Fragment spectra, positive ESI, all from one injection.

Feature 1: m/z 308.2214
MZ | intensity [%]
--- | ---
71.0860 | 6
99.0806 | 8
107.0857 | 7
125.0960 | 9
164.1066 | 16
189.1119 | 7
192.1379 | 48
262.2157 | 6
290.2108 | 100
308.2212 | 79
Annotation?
C18H30NO3+; most likely C18H29NO3 as [M+H]+. No structure assigned. RT 14.6 min.
Candidates for C18H29NO3 [M+H]+, with the chance of each: CCCCCc1ccc(C(=O)CCCCCCCC(=O)O)[nH]1 (in silico) 18%; none of these 82%
Fragment ions: 71.0860 = C5H11+; 99.0806 = C6H11O+; 107.0857 = C8H11+; 125.0960 = C8H13O+; 164.1066 = C10H14NO+; 192.1379 = C12H18NO+; 262.2157 = C17H28NO+ (CH2O2 lost); 290.2108 = C18H28NO2+ (H2O lost); 308.2212 = C18H30NO3+ precursor

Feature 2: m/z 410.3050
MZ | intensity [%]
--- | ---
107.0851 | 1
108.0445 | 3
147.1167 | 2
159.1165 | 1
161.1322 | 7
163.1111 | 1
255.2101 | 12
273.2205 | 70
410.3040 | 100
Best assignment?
The ion is C27H40NO2+. Class: Steroids and steroid derivatives. RT 14.7 min.
Fragment ions: 108.0445 = C6H6NO+; 161.1322 = C12H17+; 255.2101 = C19H27+; 273.2205 = C19H29O+; 410.3040 = C27H40NO2+ precursor

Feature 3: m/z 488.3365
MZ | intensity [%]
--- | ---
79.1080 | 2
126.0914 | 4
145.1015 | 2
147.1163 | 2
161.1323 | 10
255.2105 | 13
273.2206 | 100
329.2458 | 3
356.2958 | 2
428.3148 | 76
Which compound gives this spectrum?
The ion is C29H46NO5+. Class: Steroids and steroid derivatives. RT 14.8 min.
Fragment ions: 161.1323 = C12H17+; 255.2105 = C19H27+; 273.2206 = C19H29O+; 428.3148 = C27H42NO3+ (C2H4O2 lost)

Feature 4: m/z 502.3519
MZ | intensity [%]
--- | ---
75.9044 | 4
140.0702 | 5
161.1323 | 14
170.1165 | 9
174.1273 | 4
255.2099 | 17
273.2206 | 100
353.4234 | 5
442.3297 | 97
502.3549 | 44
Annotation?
The ion is C30H48NO5+. Class: Steroids and steroid derivatives. RT 14.9 min.
Fragment ions: 140.0702 = C7H10NO2+; 161.1323 = C12H17+; 170.1165 = C9H16NO2+; 255.2099 = C19H27+; 273.2206 = C19H29O+; 502.3549 = C30H48NO5+ precursor

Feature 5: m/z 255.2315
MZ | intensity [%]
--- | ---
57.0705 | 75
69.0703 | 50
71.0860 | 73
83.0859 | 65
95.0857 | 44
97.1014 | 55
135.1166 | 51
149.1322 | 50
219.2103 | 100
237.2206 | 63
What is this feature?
The ion is C16H31O2+. Class: Fatty Acyls. RT 14.9 min.
Fragment ions: 57.0705 = C4H9+; 69.0703 = C5H9+; 71.0860 = C5H11+; 83.0859 = C6H11+; 95.0857 = C7H11+; 97.1014 = C7H13+; 135.1166 = C10H15+; 219.2103 = C16H27+ (2 H2O lost); 237.2206 = C16H29O+ (H2O lost)

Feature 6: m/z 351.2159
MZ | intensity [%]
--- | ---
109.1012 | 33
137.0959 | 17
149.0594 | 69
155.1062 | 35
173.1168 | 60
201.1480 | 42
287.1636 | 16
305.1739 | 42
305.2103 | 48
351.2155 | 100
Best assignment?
The ion is C20H31O5+. RT 14.9 min.
Fragment ions: 109.1012 = C8H13+; 137.0959 = C9H13O+; 149.0594 = C9H9O2+; 155.1062 = C9H15O2+; 173.1168 = C9H17O3+; 201.1480 = C11H21O3+; 287.1636 = C18H23O3+ (C2H8O2 lost); 305.1739 = C18H25O4+ (C2H6O lost); 305.2103 = C19H29O3+ (CH2O2 lost); 351.2155 = C20H31O5+ precursor

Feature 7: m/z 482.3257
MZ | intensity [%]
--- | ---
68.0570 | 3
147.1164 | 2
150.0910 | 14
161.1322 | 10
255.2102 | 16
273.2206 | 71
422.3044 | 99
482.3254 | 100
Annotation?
C30H44NO4+; most likely C30H43NO4 as [M+H]+. No structure assigned. Class: Steroids and steroid derivatives. RT 14.9 min.
Fragment ions: 150.0910 = C9H12NO+; 161.1322 = C12H17+; 255.2102 = C19H27+; 273.2206 = C19H29O+; 422.3044 = C28H40NO2+ (C2H4O2 lost); 482.3254 = C30H44NO4+ precursor

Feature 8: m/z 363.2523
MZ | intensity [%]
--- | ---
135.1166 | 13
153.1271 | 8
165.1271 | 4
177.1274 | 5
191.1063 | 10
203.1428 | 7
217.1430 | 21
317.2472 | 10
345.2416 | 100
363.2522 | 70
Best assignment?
The ion is C22H35O4+. Class: Organooxygen compounds. RT 14.9 min.
Fragment ions: 135.1166 = C10H15+; 153.1271 = C10H17O+; 165.1271 = C11H17O+; 177.1274 = C12H17O+; 191.1063 = C12H15O2+; 203.1428 = C14H19O+; 217.1430 = C11H21O4+; 317.2472 = C21H33O2+ (CH2O2 lost); 345.2416 = C22H33O3+ (H2O lost); 363.2522 = C22H35O4+ precursor

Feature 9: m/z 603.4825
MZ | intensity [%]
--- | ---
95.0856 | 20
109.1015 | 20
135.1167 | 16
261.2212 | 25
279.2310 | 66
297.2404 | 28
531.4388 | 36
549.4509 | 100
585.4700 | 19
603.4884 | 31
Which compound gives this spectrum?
C34H67O8+; most likely C34H66O8 as [M+H]+. No structure assigned. RT 14.9 min.
Fragment ions: 95.0856 = C7H11+; 109.1015 = C8H13+; 135.1167 = C10H15+; 261.2212 = C18H29O+; 279.2310 = C18H31O2+; 531.4388 = C34H59O4+ (H8O4 lost); 549.4509 = C34H61O5+ (3 H2O lost); 603.4884 = C34H67O8+ precursor

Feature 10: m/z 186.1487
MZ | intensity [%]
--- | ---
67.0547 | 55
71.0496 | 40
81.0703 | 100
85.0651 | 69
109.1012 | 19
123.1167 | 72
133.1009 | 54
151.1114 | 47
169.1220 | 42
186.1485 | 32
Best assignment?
The ion is C10H20NO2+. RT 15.0 min.
Fragment ions: 67.0547 = C5H7+; 71.0496 = C4H7O+; 81.0703 = C6H9+; 85.0651 = C5H9O+; 109.1012 = C8H13+ (C2H7NO2 lost); 123.1167 = C9H15+ (CH5NO2 lost); 133.1009 = C10H13+ (2 H2O + NH3 lost); 151.1114 = C10H15O+ (H2O + NH3 lost); 169.1220 = C10H17O2+ (NH3 lost); 186.1485 = C10H20NO2+ precursor

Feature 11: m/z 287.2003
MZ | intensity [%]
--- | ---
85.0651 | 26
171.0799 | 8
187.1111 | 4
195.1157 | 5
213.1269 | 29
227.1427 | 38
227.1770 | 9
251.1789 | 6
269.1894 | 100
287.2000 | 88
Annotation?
C19H27O2+; most likely C19H26O2 as [M+H]+. No structure assigned. RT 15.1 min.
Candidates for C19H26O2 [M+H]+, with the chance of each: 19-Nor-4-hydroxyabieta-8,11,13-trien-7-one, CC(C)c1ccc2c(c1)C(=O)CC1C(C)(O)CCCC21C 15%; none of these 85%
Fragment ions: 85.0651 = C5H9O+; 171.0799 = C12H11O+; 213.1269 = C15H17O+ (C4H10O lost); 227.1427 = C16H19O+ (C3H8O lost); 251.1789 = C19H23+ (2 H2O lost); 269.1894 = C19H25O+ (H2O lost); 287.2000 = C19H27O2+ precursor

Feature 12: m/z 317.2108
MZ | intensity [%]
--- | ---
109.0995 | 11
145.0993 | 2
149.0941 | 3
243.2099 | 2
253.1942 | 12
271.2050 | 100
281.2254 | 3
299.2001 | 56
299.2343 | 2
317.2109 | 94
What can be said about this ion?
C20H29O3+; most likely C20H28O3 as [M+H]+. No structure assigned. RT 15.1 min.
Candidates for C20H28O3 [M+H]+, with the chance of each: CC(C)C1=CCC2C(=CCC3C(C)(C(=O)O)CCCC23C)C1=O 9%; C=CC1(C)CC2CCC3C(C)(C(=O)O)CCCC3(C)C2=CC1=O 8%; 7-oxo-13-epi-pimara-8,15-dien-18-oic acid, C=CC1(C)CCC2=C(C1)C(=O)CC1C(C)(C(=O)O)CCCC21C 8%; Gibberellin A12 aldehyde, C=C1CC23CC1CCC2C1(C)CCCC(C)(C(=O)O)C1C3C=O 4%; CC(C)C1=CC2=CCC3C(C)(C(=O)O)CCCC3(C)C2CC1=O 4%; none of these 67%
Fragment ions: 253.1942 = C19H25+ (CH2O2 + H2O lost); 271.2050 = C19H27O+ (CH2O2 lost); 299.2001 = C20H27O2+ (H2O lost); 317.2109 = C20H29O3+ precursor

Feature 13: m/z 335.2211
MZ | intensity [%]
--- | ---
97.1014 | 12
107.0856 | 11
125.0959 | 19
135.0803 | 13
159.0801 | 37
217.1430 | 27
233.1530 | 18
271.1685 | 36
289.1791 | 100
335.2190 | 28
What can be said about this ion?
The ion is C20H31O4+. RT 15.1 min.
Fragment ions: 97.1014 = C7H13+; 107.0856 = C8H11+; 125.0959 = C8H13O+; 135.0803 = C9H11O+; 159.0801 = C11H11O+; 217.1430 = C11H21O4+; 233.1530 = C15H21O2+; 271.1685 = C18H23O2+ (C2H8O2 lost); 289.1791 = C18H25O3+ (C2H6O lost); 335.2190 = C20H31O4+ precursor

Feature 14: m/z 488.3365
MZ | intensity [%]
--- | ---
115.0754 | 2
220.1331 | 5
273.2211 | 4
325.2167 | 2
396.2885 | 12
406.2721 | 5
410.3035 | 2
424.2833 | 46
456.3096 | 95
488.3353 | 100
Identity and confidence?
Ion formula probably C29H46NO5+. RT 15.2 min.
Fragment ions: 220.1331 = C13H18NO2+; 396.2885 = C26H38NO2+ (C3H8O3 lost); 424.2833 = C27H38NO3+ (C2H8O2 lost); 456.3096 = C28H42NO4+ (CH4O lost); 488.3353 = C29H46NO5+ precursor

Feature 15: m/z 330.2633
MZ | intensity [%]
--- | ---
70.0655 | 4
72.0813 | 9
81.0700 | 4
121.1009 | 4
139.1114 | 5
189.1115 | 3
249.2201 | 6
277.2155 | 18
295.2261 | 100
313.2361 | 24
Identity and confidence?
The ion is C18H36NO4+. RT 15.2 min.
Fragment ions: 139.1114 = C9H15O+; 249.2201 = C17H29O+ (CH7NO3 lost); 277.2155 = C18H29O2+ (2 H2O + NH3 lost); 295.2261 = C18H31O3+ (H2O + NH3 lost); 313.2361 = C18H33O4+ (NH3 lost)

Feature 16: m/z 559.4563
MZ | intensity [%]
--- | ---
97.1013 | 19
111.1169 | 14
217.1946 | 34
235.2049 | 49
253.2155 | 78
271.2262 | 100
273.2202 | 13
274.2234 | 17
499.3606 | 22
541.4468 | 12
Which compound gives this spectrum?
Ion formula probably C32H63O7+. Another ion of the same compound would help confirm this. RT 15.3 min.
Fragment ions: 97.1013 = C7H13+; 111.1169 = C8H15+; 217.1946 = C16H25+; 235.2049 = C16H27O+; 253.2155 = C16H29O2+; 271.2262 = C16H31O3+; 273.2202 = C19H29O+; 541.4468 = C32H61O6+ (H2O lost)

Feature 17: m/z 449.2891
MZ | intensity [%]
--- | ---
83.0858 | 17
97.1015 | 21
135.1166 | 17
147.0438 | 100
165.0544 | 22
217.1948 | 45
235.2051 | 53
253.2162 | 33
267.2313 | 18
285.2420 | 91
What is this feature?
The ion is C26H41O6+. RT 15.3 min.
Fragment ions: 83.0858 = C6H11+; 97.1015 = C7H13+; 135.1166 = C10H15+; 147.0438 = C9H7O2+; 165.0544 = C9H9O3+; 217.1948 = C16H25+; 235.2051 = C16H27O+; 253.2162 = C16H29O2+; 267.2313 = C17H31O2+; 285.2420 = C17H33O3+

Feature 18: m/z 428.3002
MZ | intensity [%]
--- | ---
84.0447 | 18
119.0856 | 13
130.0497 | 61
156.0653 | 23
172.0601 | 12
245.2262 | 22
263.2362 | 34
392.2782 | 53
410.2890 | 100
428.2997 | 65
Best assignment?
The ion is C23H42NO6+. RT 15.3 min.
Fragment ions: 84.0447 = C4H6NO+; 119.0856 = C9H11+; 130.0497 = C5H8NO3+; 156.0653 = C7H10NO3+; 172.0601 = C7H10NO4+; 245.2262 = C18H29+; 263.2362 = C18H31O+; 392.2782 = C23H38NO4+ (2 H2O lost); 410.2890 = C23H40NO5+ (H2O lost); 428.2997 = C23H42NO6+ precursor

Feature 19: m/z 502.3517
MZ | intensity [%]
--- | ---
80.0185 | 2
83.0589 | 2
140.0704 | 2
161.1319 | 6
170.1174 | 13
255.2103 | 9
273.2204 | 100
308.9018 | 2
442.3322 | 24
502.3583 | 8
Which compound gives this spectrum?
The ion is C30H48NO5+. Class: Steroids and steroid derivatives. RT 15.4 min.
Fragment ions: 161.1319 = C12H17+; 170.1174 = C9H16NO2+; 255.2103 = C19H27+; 273.2204 = C19H29O+; 442.3322 = C28H44NO3+ (C2H4O2 lost)

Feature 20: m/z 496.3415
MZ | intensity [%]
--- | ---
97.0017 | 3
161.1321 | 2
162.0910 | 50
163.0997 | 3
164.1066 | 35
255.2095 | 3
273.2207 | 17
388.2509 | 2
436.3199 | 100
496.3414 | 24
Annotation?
C31H46NO4+; most likely C31H45NO4 as [M+H]+. No structure assigned. Class: Steroids and steroid derivatives. RT 15.5 min.
Fragment ions: 162.0910 = C10H12NO+; 164.1066 = C10H14NO+; 273.2207 = C19H29O+; 436.3199 = C29H42NO2+ (C2H4O2 lost); 496.3414 = C31H46NO4+ precursor

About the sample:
Species: Solanum pseudoquina
Acquired on: Q Exactive Plus
Preparation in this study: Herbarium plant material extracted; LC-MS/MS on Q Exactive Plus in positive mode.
Method: positive mode, Q Exactive Plus
Material: herbarium plant specimen
Title: RFA Herbarium Solanum samples 2018
Tags: Solanum, Herbarium
